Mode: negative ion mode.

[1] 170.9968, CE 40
(59.013,7) "C2H3O2-"
(91.040,2)
(96.960,70) "HO4S- (C3H6O2 lost)"
(127.076,28)
(127.113,5)
(153.092,3)
(170.997,100) "C3H7O6S- precursor"
Composition C3H7O6S-; not identified further. Confidence 0.91. It comes off at 0.4 min.

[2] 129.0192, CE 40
(57.034,42) "C3H5O- (C2O3 lost)"
(59.014,77) "C2H3O2- (C3H2O2 lost)"
(83.014,42) "C4H3O2- (CH2O2 lost)"
(85.029,100) "C4H5O2- (CO2 lost)"
(85.066,90)
(89.079,34)
(92.950,37)
Composition C5H5O4-; not identified further. Confidence 1.00. It comes off at 0.5 min.

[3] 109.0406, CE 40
(51.030,13)
(67.030,100) "C3H3N2- (C2H2O lost)"
(67.088,14)
(82.030,30) "C4H4NO- (HCN lost)"
(109.041,100) "C5H5N2O- precursor"
C5H5N2O-; most likely C5H6N2O as [M-H]-. No structure assigned. Confidence 0.97. It comes off at 0.3 min.
Possible structures for C5H6N2O [M-H]- (probability): 1-Acetylimidazole, CC(=O)n1ccnc1 (10%); N-[(Z)-2-cyanoethenyl]acetamide, CC(=O)NC=CC#N (4%); other (86%)

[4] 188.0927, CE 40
(73.029,10) "C3H5O2-"
(85.030,5) "C4H5O2-"
(87.053,3)
(94.010,4)
(102.056,100) "C4H8NO2- (C4H6O2 lost)"
(114.055,9) "C5H8NO2- (C3H6O2 lost)"
Composition C8H14NO4-; not identified further. Confidence 1.00. It comes off at 0.5 min.

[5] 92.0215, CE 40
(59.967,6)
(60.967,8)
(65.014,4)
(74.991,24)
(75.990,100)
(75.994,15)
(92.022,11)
Not annotated. It comes off at 0.3 min.

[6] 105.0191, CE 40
(59.014,100) "C2H3O2- (CH2O2 lost)"
(61.029,29) "C2H5O2- (CO2 lost)"
(64.019,11)
(78.959,18)
(105.019,9) "C3H5O4- precursor"
Composition C3H5O4-; not identified further. Confidence 1.00. It comes off at 0.4 min.

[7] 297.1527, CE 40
(65.981,3)
(143.151,4)
(149.010,21)
(183.012,45) "C8H7O3S-"
(184.020,8) "C8H8O3S-•"
(197.027,4) "C9H9O3S-"
(208.105,4)
(264.985,11)
(297.153,100) "C16H25O3S- precursor"
Composition C16H25O3S-; not identified further. Class: Benzene and substituted derivatives. Confidence 0.97. It comes off at 0.3 min.

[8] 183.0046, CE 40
(57.034,4)
(95.013,6) "C5H3O2- (CN2O3 lost)"
(109.017,5) "C5H3NO2-•"
(123.009,12)
(137.011,4)
(139.112,5)
(153.007,17)
(183.005,100) "C6H3N2O5- precursor"
Putatively 2,4-Dinitrophenol (C6H4N2O5, [M-H]-): O=[N+]([O-])c1ccc(O)c([N+](=O)[O-])c1. It comes off at 0.3 min.

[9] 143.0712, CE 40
(59.014,31) "C2H3O2- (C5H8O lost)"
(99.045,52) "C5H7O2- (C2H4O lost)"
(99.082,41) "C6H11O- (CO2 lost)"
(99.926,37)
(104.093,26)
(143.071,100) "C7H11O3- precursor"
Composition C7H11O3-; not identified further. Confidence 1.00. It comes off at 0.3 min.

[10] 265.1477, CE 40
(96.960,100) "HO4S-"
(265.148,84) "C12H25O4S- precursor"
C12H25O4S-; most likely C12H26O4S as [M-H]-. No structure assigned. Class: Organic sulfuric acids and derivatives. Confidence 0.97. It comes off at 0.4 min.
Possible structures for C12H26O4S [M-H]- (probability): Dodecyl sulfate, CCCCCCCCCCCCOS(=O)(=O)O (30%); dodecan-6-yl hydrogen sulfate, CCCCCCC(CCCCC)OS(=O)(=O)O (6%); dodecan-5-yl hydrogen sulfate, CCCCCCCC(CCCC)OS(=O)(=O)O (5%); 4-methylundecyl hydrogen sulfate, CCCCCCCC(C)CCCOS(=O)(=O)O (5%); 5-methylundecyl hydrogen sulfate, CCCCCCC(C)CCCCOS(=O)(=O)O (5%); other (49%)

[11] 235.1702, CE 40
(177.092,7) "C11H13O2- (C4H10 lost)"
(178.100,5)
(205.123,11) "C13H17O2- (C2H6 lost)"
(220.147,100) "C14H20O2-•"
(235.168,10) "C15H23O2- precursor"
C15H23O2-; most likely C15H24O2 as [M-H]-. No structure assigned. Confidence 0.99. It comes off at 0.2 min.
Possible structures for C15H24O2 [M-H]- (probability): 2,6-di-tert-butyl-4-methoxyphenol, COc1cc(C(C)(C)C)c(O)c(C(C)(C)C)c1 (31%); 2,5-Di-tert-butyl-4-methoxyphenol, COc1cc(C(C)(C)C)c(O)cc1C(C)(C)C (16%); other (53%)

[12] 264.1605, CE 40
(147.010,4)
(153.006,4)
(178.051,59) "C9H8NO3- (C6H14 lost)"
(179.058,6) "C9H9NO3-•"
(192.068,5)
(249.140,4)
(264.160,100) "C15H22NO3- precursor"
C15H22NO3-; most likely C15H23NO3 as [M-H]-. No structure assigned. Confidence 0.98. It comes off at 0.5 min.

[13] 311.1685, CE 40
(143.128,1)
(173.124,2)
(183.012,44) "C8H7O3S-"
(184.020,4)
(197.028,3) "C9H9O3S-"
(233.270,2)
(311.169,100) "C17H27O3S- precursor"
C17H27O3S-; most likely C17H28O3S as [M-H]-. No structure assigned. Confidence 0.98. It comes off at 0.4 min.
Possible structures for C17H28O3S [M-H]- (probability): 4-undecan-3-ylbenzenesulfonic acid, CCCCCCCCC(CC)c1ccc(S(=O)(=O)O)cc1 (13%); 4-undecan-6-ylbenzenesulfonic acid, CCCCCC(CCCCC)c1ccc(S(=O)(=O)O)cc1 (11%); C11-LAS, CCCCCCC(CCCC)c1ccc(S(=O)(=O)O)cc1 (7%); 4-undecan-2-ylbenzenesulfonic acid, CCCCCCCCCC(C)c1ccc(S(=O)(=O)O)cc1 (7%); other (62%)

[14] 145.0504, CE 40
(83.050,43) "C5H7O- (CH2O3 lost)"
(99.081,40)
(101.061,100) "C5H9O2- (CO2 lost)"
(145.050,61) "C6H9O4- precursor"
Composition C6H9O4-; not identified further. Confidence 1.00. It comes off at 0.5 min.

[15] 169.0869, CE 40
(57.034,5) "C3H5O-"
(71.014,4) "C3H3O2- (C6H10O lost)"
(81.953,5)
(125.097,100) "C8H13O- (CO2 lost)"
(140.072,4)
C9H13O3-; most likely C9H14O3 as [M-H]-. No structure assigned. Confidence 0.96. It comes off at 0.5 min.
Possible structures for C9H14O3 [M-H]- (probability): CC(=O)C1CC(C(=O)O)C1(C)C (7%); 2,2-dimethyl-4-oxocyclohexane-1-carboxylic acid, CC1(C)CC(=O)CCC1C(=O)O (7%); 3,3-dimethyl-4-oxocyclohexane-1-carboxylic acid, CC1(C)CC(C(=O)O)CCC1=O (5%); 2,2-dimethyl-5-oxocyclohexane-1-carboxylic acid, CC1(C)CCC(=O)CC1C(=O)O (4%); 1-methyl-2-oxabicyclo[2.2.2]octane-3-carboxylic acid, CC12CCC(CC1)C(C(=O)O)O2 (3%); other (74%)

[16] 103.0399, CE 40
(57.034,100) "C3H5O- (CH2O2 lost)"
(58.944,22)
(59.014,44) "C2H3O2- (C2H4O lost)"
(71.050,34)
(103.040,61) "C4H7O3- precursor"
Composition C4H7O3-; not identified further. Confidence 1.00. It comes off at 0.3 min.

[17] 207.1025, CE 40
(79.957,10)
(85.066,12) "C5H9O-"
(91.018,9)
(93.034,100) "C6H5O-"
(95.086,5) "C7H11-"
(137.024,82) "C7H5O3- (C5H10 lost)"
(143.050,21) "C10H7O- (C2H8O2 lost)"
(207.102,64) "C12H15O3- precursor"
C12H15O3-; most likely C12H16O3 as [M-H]-. No structure assigned. Confidence 0.99. It comes off at 0.3 min.
Possible structures for C12H16O3 [M-H]- (probability): Isoamyl salicylate, CC(C)CCOC(=O)c1ccccc1O (32%); Amyl salicylate, CCCCCOC(=O)c1ccccc1O (21%); 2-methylbutyl 2-hydroxybenzoate, CCC(C)COC(=O)c1ccccc1O (4%); other (43%)

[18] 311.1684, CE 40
(79.957,2)
(115.886,2)
(160.128,2)
(167.105,2)
(183.012,43) "C8H7O3S-"
(184.020,5) "C8H8O3S-•"
(191.903,2)
(197.027,3) "C9H9O3S-"
(311.169,100) "C17H27O3S- precursor"
C17H27O3S-; most likely C17H28O3S as [M-H]-. No structure assigned. Class: Benzene and substituted derivatives. Confidence 0.98. It comes off at 0.2 min.
Possible structures for C17H28O3S [M-H]- (probability): 4-undecan-3-ylbenzenesulfonic acid, CCCCCCCCC(CC)c1ccc(S(=O)(=O)O)cc1 (13%); 4-undecan-6-ylbenzenesulfonic acid, CCCCCC(CCCCC)c1ccc(S(=O)(=O)O)cc1 (11%); C11-LAS, CCCCCCC(CCCC)c1ccc(S(=O)(=O)O)cc1 (7%); 4-undecan-2-ylbenzenesulfonic acid, CCCCCCCCCC(C)c1ccc(S(=O)(=O)O)cc1 (7%); other (62%)

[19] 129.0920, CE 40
(59.013,2) "C2H3O2- (C5H10 lost)"
(72.886,1)
(85.029,3) "C4H5O2- (C3H8 lost)"
(98.935,2)
(129.092,100) "C7H13O2- precursor"
C7H13O2-; most likely C7H14O2 as [M-H]-. No structure assigned. Class: Fatty Acyls. Confidence 0.96. It comes off at 0.5 min.

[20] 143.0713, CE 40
(98.999,33)
(99.045,98) "C5H7O2- (C2H4O lost)"
(99.081,43) "C6H11O- (CO2 lost)"
(99.926,68)
(143.071,100) "C7H11O3- precursor"
Composition C7H11O3-; not identified further. Confidence 0.99. It comes off at 0.4 min.

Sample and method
MS platform: Thermo Q Exactive HF-X Orbitrap
Preparation in this study: Tissue (10 mg) extracted in 80% methanol with heavy-labelled internal standards; HILIC ZIC-pHILIC pH 9; Q Exactive HF-X, positive/negative polarity switching, full MS; pooled QC injected regularly.
Method: data-dependent MS/MS, negative mode
Run type: pooled QC
Sample: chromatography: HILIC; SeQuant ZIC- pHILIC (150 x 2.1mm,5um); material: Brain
Project: Balancing brain metabolic states during sickness and recovery sleep
